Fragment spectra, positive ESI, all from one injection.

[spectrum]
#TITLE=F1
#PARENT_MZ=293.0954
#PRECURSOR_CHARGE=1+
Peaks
101.0468,9
102.0515,13
103.0526,5
114.0528,50
115.9643,3
132.0638,100 <C5H10NO3+>
133.0704,14
160.0598,54 <C6H10NO4+ (*CCN(CC(=O)O)CC(=O)O)>
161.0619,5
162.0460,2
240.9268,2
291.0813,2
293.0980,38 <precursor>
ID: C10H16N2O8, seen as [M+H]+; assigned to EDTA, O=C(O)CN(CCN(CC(=O)O)CC(=O)O)CC(=O)O. Likely class: Carboxylic acids and derivatives. (p = 0.95). Elutes at 285 s.
Structure candidates for C10H16N2O8 [M+H]+, most likely first: EDTA, O=C(O)CN(CCN(CC(=O)O)CC(=O)O)CC(=O)O: 95%; not listed: 5%

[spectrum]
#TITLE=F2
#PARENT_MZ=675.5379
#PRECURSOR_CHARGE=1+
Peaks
98.9825,3
99.0875,2
124.9960,26
184.0731,19 <C5H15NO4P+>
185.0728,2
269.1362,2
372.0006,2
413.2444,2
427.0501,2
482.2755,2
485.3157,2
533.4046,5 <C28H58N2O5P+>
585.5820,2
598.4879,2
640.4949,2
657.5361,4
659.5633,2
660.4042,2
672.4290,2
673.5139,2
673.8431,2
675.5359,100 <precursor>
ID: [M+H]+ of SM 32:1;O2, C37H75N2O6P (rule-based lipid annotation). Elutes at 628 s.

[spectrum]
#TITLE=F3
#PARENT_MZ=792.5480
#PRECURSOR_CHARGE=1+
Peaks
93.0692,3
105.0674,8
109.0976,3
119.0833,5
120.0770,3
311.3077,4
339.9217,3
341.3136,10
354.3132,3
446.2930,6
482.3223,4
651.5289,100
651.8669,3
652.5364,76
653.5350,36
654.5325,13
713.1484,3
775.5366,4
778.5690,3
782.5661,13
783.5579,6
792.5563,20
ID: phosphatidylethanolamine; PE 40:6; C45H78NO8P; [M+H]+. Elutes at 665 s.

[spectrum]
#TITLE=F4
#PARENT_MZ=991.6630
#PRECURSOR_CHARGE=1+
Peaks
104.1054,65 <C5H14NO+>
105.1098,4
184.0774,3
313.2719,4 <C19H37O3+>
478.3295,14
479.3297,7
480.3295,2
496.3366,100
497.3394,47
498.3436,7
991.6669,64 <precursor>
ID: The ion is C48H101N2O14P2+. Likely class: Glycerophospholipids. (p = 0.98). Elutes at 580 s.

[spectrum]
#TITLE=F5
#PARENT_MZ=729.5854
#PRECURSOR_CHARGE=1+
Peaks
97.0969,2
104.1096,2
124.9925,6
184.0724,11 <C5H15NO4P+>
317.0276,2
337.2479,3
422.3099,2
543.5003,2
546.4725,2
585.5356,3
587.4947,3
589.5109,8
667.4600,4
668.5023,3
696.4231,2
711.5803,3 <C41H80N2O5P+>
713.4647,2
714.4616,3
717.4174,2
726.5491,7
727.5481,12
729.5903,100 <precursor>
ID: SM 36:2;O2, C41H81N2O6P, [M+H]+; sphingomyelin by its class-specific fragments. Elutes at 638 s.

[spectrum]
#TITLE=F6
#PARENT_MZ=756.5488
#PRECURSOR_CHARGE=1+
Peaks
98.9790,3
103.0442,1
104.1058,1 <C5H14NO+>
124.9974,8
184.0733,7 <C5H15NO4P+>
185.0763,1
327.2657,1 <C23H35O+>
413.2895,1
494.3088,1
524.3399,1
612.6314,1
613.5484,1 <C41H73O3+>
663.4589,1
704.6036,1
722.4394,1
725.5624,1
729.2941,1
752.2208,1
753.5633,1
754.5125,6
756.5497,100 <precursor>
ID: Level 3: PC 34:3 | C42H78NO8P | [M+H]+. Elutes at 637 s.

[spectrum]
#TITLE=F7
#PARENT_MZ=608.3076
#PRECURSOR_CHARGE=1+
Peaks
133.0851,3
327.2041,3
371.2258,2
415.2520,100 <C18H39O10+>
416.2540,20
417.2604,3
608.3130,14 <precursor>
ID: Likely formula C24H46O16 ([M+NH4]+, ion C24H50NO16+). (p = 0.95). Elutes at 340 s.
Structure candidates for C24H46O16 [M+NH4]+, most likely first: O=C(O)C1OC(OCCOCCOCCOCCOCCOCCOCCOCCOCCO)C(O)C(O)C1O (in silico): 19%; not listed: 81%

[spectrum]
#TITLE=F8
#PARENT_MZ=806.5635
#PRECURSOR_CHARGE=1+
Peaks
98.9862,4
104.1107,2
105.0734,2
124.9970,13
184.0739,15 <C12H10NO+>
185.0629,1
306.9154,1
349.0669,2
367.2713,2 <C21H37NO4+•>
423.2967,2 <C24H41NO5+•>
450.1776,1
453.1620,2 <C22H30O8P+>
494.2809,2
519.3088,2 <C29H46NO5P+•>
634.3641,1
650.5040,1 <C35H73NO7P+>
688.4815,2 <C44H67NO3P+>
690.9765,2
790.6389,1
802.7972,2
803.4802,2
806.5688,100 <precursor>
ID: Fragments are those of a phosphatidylcholine. Mass fits PC 38:6, C46H80NO8P, as [M+H]+. Elutes at 621 s.

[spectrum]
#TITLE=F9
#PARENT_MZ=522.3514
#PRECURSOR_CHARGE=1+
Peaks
91.0466,3
95.0786,3
98.9786,8
104.1062,36 <C5H14NO+>
105.0691,4 <C8H9+>
124.9995,13 <C2H6O4P+>
126.0024,3
283.1696,4
300.0458,3
310.1915,4
324.0655,3
383.2227,4
414.9562,3
457.2054,3
462.2501,4
477.2270,6
496.8297,3
503.3026,3
504.3437,11 <C26H51NO6P+>
505.3451,3
520.3088,4
522.3549,100 <precursor>
ID: The ion is C26H53NO7P+. Likely class: Glycerophospholipids. (p = 0.95). Elutes at 622 s.

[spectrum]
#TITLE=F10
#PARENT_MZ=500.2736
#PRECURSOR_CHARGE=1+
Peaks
92.0486,6 <C6H6N+>
93.0670,10
95.0817,10
103.0376,5 <C4H7O3+>
132.0447,4
173.0197,5 <C3H10O6P+>
256.0254,5
267.2187,4
285.2203,6 <C20H29O+>
287.2218,5
293.7667,7
302.0509,5
328.2883,7
329.2504,4
359.2592,100
360.2816,15
361.2733,29 <C23H37O3+>
382.9363,4
454.1783,5
455.2043,15
460.4344,5
498.3401,4
ID: Fragments are those of a lysophosphatidylethanolamine. Mass fits LPE 20:5, C25H42NO7P, as [M+H]+. Double-bond position and branching are not determined. Elutes at 532 s.

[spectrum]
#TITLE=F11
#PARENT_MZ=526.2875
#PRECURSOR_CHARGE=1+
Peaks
79.0391,4 <C2H7O3+>
95.0787,8
98.0580,6
99.0754,6
103.0341,5
105.0726,15
112.0459,4
114.9711,5
124.9980,5
135.0828,4
295.2397,9
302.0117,6
356.3019,11
385.2707,80 <C25H37O3+>
386.2742,8
386.3866,5
387.2844,100
388.2929,16
389.2816,4
481.2333,23 <C25H38O7P+>
482.2292,10 <C24H37NO7P+>
524.2874,10
ID: Lipid: LPE 22:6 (C27H44NO7P, [M+H]+). Elutes at 557 s.

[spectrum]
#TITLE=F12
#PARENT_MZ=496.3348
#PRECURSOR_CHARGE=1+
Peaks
96.0813,2
98.9773,2
104.1056,28 <C5H14NO+>
105.1040,2
110.1168,1
124.9984,13 <C2H6O4P+>
132.0838,1
184.0817,2
245.2379,1
259.1064,1
283.2491,1
287.8581,1
295.2805,1
313.2661,1
337.2420,1
437.3181,1
478.3249,14 <C24H49NO6P+>
479.3221,3
480.3345,3
492.9993,1
494.3324,3
496.3358,100 <precursor>
ID: The ion is C24H51NO7P+. Likely class: Glycerophospholipids. (p = 0.98). Elutes at 606 s.

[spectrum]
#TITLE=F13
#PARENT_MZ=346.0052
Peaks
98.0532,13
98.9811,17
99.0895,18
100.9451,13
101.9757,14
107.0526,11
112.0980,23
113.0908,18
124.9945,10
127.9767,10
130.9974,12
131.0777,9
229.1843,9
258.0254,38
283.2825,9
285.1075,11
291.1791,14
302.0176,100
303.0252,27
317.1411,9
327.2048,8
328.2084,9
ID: No confident match or formula. Elutes at 569 s.

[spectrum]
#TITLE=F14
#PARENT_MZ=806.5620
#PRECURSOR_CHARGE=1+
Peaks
98.9842,3 <H4O4P+>
104.1114,3
121.0609,3
124.9933,8
126.0055,3
130.0982,3
184.0724,15 <C5H15NO4P+>
185.0719,5
299.1546,4
337.2840,4 <C18H42O3P+>
385.1041,3
457.2270,6
460.2637,3
478.2826,3 <C27H43O5P+•>
494.1193,3
494.3241,4 <C24H49NO7P+>
516.2991,8 <C30H45O5P+•>
665.5752,3
726.1825,3
776.5305,3 <C45H77O8P+•>
789.1317,3
806.5594,100 <precursor>
ID: Lipid: PC 38:6 (C46H80NO8P, [M+H]+). Elutes at 553 s.

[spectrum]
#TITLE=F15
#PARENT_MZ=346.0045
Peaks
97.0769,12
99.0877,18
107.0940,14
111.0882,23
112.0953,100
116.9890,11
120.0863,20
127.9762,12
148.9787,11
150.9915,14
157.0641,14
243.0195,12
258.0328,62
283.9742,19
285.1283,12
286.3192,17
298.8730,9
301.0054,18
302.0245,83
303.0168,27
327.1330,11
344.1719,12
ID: Unassigned. Elutes at 614 s.

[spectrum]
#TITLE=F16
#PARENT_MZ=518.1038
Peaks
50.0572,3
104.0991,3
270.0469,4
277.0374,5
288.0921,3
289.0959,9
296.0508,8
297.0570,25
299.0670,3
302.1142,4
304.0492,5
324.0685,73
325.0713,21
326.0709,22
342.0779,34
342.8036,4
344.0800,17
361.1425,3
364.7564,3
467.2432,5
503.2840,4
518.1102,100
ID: No confident match or formula. Elutes at 466 s.

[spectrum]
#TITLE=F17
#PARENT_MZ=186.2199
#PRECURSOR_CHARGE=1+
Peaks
97.0391,6
99.0459,5
106.0480,12
130.1587,100 <C8H20N+>
131.0285,4
133.0317,6
186.2201,33 <precursor>
ID: The ion is C12H28N+. Likely class: Organonitrogen compounds. (p = 1.00). Elutes at 444 s.

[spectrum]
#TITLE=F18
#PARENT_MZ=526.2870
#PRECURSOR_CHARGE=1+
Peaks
91.0483,4
98.9786,5
105.0691,4 <C8H9+>
117.0665,3
311.2335,6
354.2736,12
355.2896,3
385.2708,100 <C25H37O3+>
386.2724,28
387.2854,10 <C25H39O3+>
388.2948,2
389.2744,2
481.2263,16
482.2351,8
483.2265,4
508.2837,6
509.2929,2
524.2759,10
526.2917,15 <precursor>
ID: LPE 22:6, C27H44NO7P, [M+H]+; lysophosphatidylethanolamine by its class-specific fragments. Elutes at 548 s.

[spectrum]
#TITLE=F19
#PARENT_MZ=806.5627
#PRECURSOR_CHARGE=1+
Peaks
98.9813,2
104.1029,4
105.1150,1
117.0694,1 <C9H9+>
124.9953,18
136.1184,1
184.0729,15 <C5H15NO4P+>
344.8568,1
415.1288,1
478.3307,2
495.5632,1
516.4053,1
522.3907,1
526.3441,1 <C25H53NO8P+>
539.4244,1
622.4633,1
747.5314,1 <C44H76O7P+>
748.5103,2
803.2445,1
803.6617,1
804.4432,1
806.5623,100 <precursor>
ID: Lipid: PC 38:6 (C46H80NO8P, [M+H]+). Elutes at 649 s.

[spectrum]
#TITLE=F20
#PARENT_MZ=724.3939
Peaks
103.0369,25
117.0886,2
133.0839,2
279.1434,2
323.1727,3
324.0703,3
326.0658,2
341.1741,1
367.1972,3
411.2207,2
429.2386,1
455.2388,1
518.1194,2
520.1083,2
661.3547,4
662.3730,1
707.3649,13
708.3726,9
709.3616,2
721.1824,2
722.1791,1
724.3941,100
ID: Not annotated. Elutes at 397 s.

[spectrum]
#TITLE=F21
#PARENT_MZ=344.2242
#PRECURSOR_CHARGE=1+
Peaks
89.0536,5
133.0843,56 <C6H13O3+ (*CCOCCOCCO)>
134.0874,4
177.1129,3
283.1745,10 <C12H27O7+ (*OCCOCCOCCOCCOCCOCCO)>
327.2008,100 <C14H31O8+>
328.2028,19
329.2087,2
ID: C14H30O8, seen as [M+NH4]+; assigned to heptaethylene glycol, OCCOCCOCCOCCOCCOCCOCCO. Likely class: Organooxygen compounds. (p = 0.95). Elutes at 331 s.
Structure candidates for C14H30O8 [M+NH4]+, most likely first: heptaethylene glycol, OCCOCCOCCOCCOCCOCCOCCO: 95%; not listed: 5%

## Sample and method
Organism or sample type: Homo sapiens
Mass spectrometer: micrOTOF-Q II
Dataset: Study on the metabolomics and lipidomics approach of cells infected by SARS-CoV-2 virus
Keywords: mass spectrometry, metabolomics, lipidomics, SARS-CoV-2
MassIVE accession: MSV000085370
